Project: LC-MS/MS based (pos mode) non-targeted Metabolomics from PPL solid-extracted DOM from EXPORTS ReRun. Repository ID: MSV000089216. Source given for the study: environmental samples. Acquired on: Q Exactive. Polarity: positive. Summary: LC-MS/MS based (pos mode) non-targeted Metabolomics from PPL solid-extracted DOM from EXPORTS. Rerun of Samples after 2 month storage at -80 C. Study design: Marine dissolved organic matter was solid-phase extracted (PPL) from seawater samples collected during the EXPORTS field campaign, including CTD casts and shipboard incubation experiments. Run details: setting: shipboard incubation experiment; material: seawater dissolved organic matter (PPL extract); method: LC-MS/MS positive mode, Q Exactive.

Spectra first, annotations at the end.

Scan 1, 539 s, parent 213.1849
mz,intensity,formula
55.0550,16,C4H7+
67.0549,22,C5H7+
69.0705,22,C5H9+
71.0498,19,C4H7O+
81.0705,65,C6H9+
83.0861,23,C6H11+
93.0704,22,C7H9+
95.0860,100,C7H11+
97.1011,11,C7H13+
107.0858,25,C8H11+
109.1014,19,C8H13+
121.1014,26,
131.9301,8,
135.1170,21,C10H15+ (C3H10O2 lost)
137.1326,10,C10H17+ (C3H8O2 lost)
149.9403,15,
177.1641,14,C13H21+ (2 H2O lost)
213.1848,72,C13H25O2+ precursor
Scan 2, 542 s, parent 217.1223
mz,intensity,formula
81.0703,7,C6H9+
105.0701,6,C8H9+
117.0697,9,C9H9+
129.0697,6,C10H9+ (C4H8O2 lost)
131.0857,22,C10H11+ (C4H6O2 lost)
143.0854,14,C11H11+ (C3H6O2 lost)
145.1013,10,C11H13+ (C3H4O2 lost)
147.0800,6,C10H11O+ (C4H6O lost)
156.0932,13,C12H12+•
159.1161,6,
161.0597,10,C10H9O2+ (C4H8 lost)
161.0959,10,C11H13O+ (C3H4O lost)
171.1167,40,C13H15+ (CH2O2 lost)
173.1324,7,C13H17+ (CO2 lost)
175.1118,10,C12H15O+ (C2H2O lost)
189.1273,6,C13H17O+ (CO lost)
199.1117,10,C14H15O+ (H2O lost)
217.1226,100,C14H17O2+ precursor
Scan 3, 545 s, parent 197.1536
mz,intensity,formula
57.0706,100,C4H9+
71.0859,11,C5H11+
80.9479,8,
81.0702,17,C6H9+
83.0859,11,C6H11+
85.0650,10,C5H9O+
95.0860,33,C7H11+
99.0803,8,C6H11O+ (C6H10O lost)
109.0647,10,C7H9O+ (C5H12O lost)
109.1012,12,C8H13+ (C4H8O2 lost)
123.0806,14,C8H11O+ (C4H10O lost)
127.0754,8,C7H11O2+ (C5H10 lost)
141.0902,14,
151.1476,16,C11H19+ (CH2O2 lost)
169.1014,8,
179.1056,11,
182.1083,9,
197.1530,88,C12H21O2+ precursor
Scan 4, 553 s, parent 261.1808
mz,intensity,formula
55.0186,5,C3H3O+
59.0372,32,
60.0451,7,C2H6NO+
69.0704,4,C5H9+
72.0450,100,C3H6NO+
81.0703,5,C6H9+
83.0860,6,C6H11+
84.0576,5,
86.0605,29,C4H8NO+
95.0857,4,C7H11+
97.1017,4,C7H13+
98.0730,18,
100.0761,12,C5H10NO+
114.0916,19,C6H12NO+
128.1071,45,C7H14NO+
142.1227,32,C8H16NO+
156.1383,10,C9H18NO+
185.1773,19,
Scan 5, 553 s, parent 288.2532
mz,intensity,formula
57.0705,6,C4H9+
70.0657,13,C4H8N+
71.0862,4,C5H11+
88.0761,70,C4H10NO+
106.0865,100,C4H12NO2+
227.2004,25,C14H27O2+ (C2H7NO lost)
270.2421,3,
288.2527,5,C16H34NO3+ precursor
Scan 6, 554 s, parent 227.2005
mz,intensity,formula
55.0549,13,C4H7+
57.0705,14,C4H9+
69.0705,90,C5H9+
81.0704,28,C6H9+
83.0860,38,C6H11+
85.0651,22,C5H9O+
93.0704,18,C7H9+
95.0859,99,C7H11+
97.1013,13,C7H13+
100.1126,23,
107.0858,36,C8H11+
109.1014,100,C8H13+
121.1013,59,C9H13+
123.1170,40,C9H15+
135.1168,41,
149.1326,44,C11H17+ (C3H10O2 lost)
151.1481,76,C11H19+ (C3H8O2 lost)
191.1792,29,C14H23+ (2 H2O lost)
Scan 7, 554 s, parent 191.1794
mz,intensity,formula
55.0550,18,C4H7+
69.0704,40,C5H9+
83.0860,34,C6H11+
93.0704,31,C7H9+ (C7H14 lost)
95.0859,40,C7H11+ (C7H12 lost)
97.1016,14,C7H13+ (C7H10 lost)
107.0858,60,C8H11+ (C6H12 lost)
109.0649,16,
109.1015,34,C8H13+ (C6H10 lost)
116.9665,11,
121.1014,86,C9H13+ (C5H10 lost)
135.1169,100,C10H15+ (C4H8 lost)
139.9819,21,
145.1014,19,
149.1323,29,C11H17+ (C3H6 lost)
167.9763,29,
173.0957,20,
191.1790,73,C14H23+ precursor
Scan 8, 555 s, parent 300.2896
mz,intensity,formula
57.0706,12,C4H9+
74.0970,100,C4H12N+
149.9402,6,
275.2281,5,

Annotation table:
1 (213.1849): C13H25O2+; most likely C13H24O2 as [M+H]+. No structure assigned.
2 (217.1223): The ion is C14H17O2+.
3 (197.1536): C12H21O2+; most likely C12H20O2 as [M+H]+. No structure assigned.
4 (261.1808): C12H25N2O4+; most likely C12H24N2O4 as [M+H]+. No structure assigned.
5 (288.2532): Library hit: Lauryl diethanolamide; C16H33NO3; [M+H]+; CCCCCCCCCCCC(=O)N(CCO)CCO. Chain isomers are possible. Compound class: Fatty Acyls.
6 (227.2005): C14H27O2+; most likely C14H26O2 as [M+H]+. No structure assigned.
7 (191.1794): The ion is C14H23+.
8 (300.2896): The ion is C18H38NO2+.
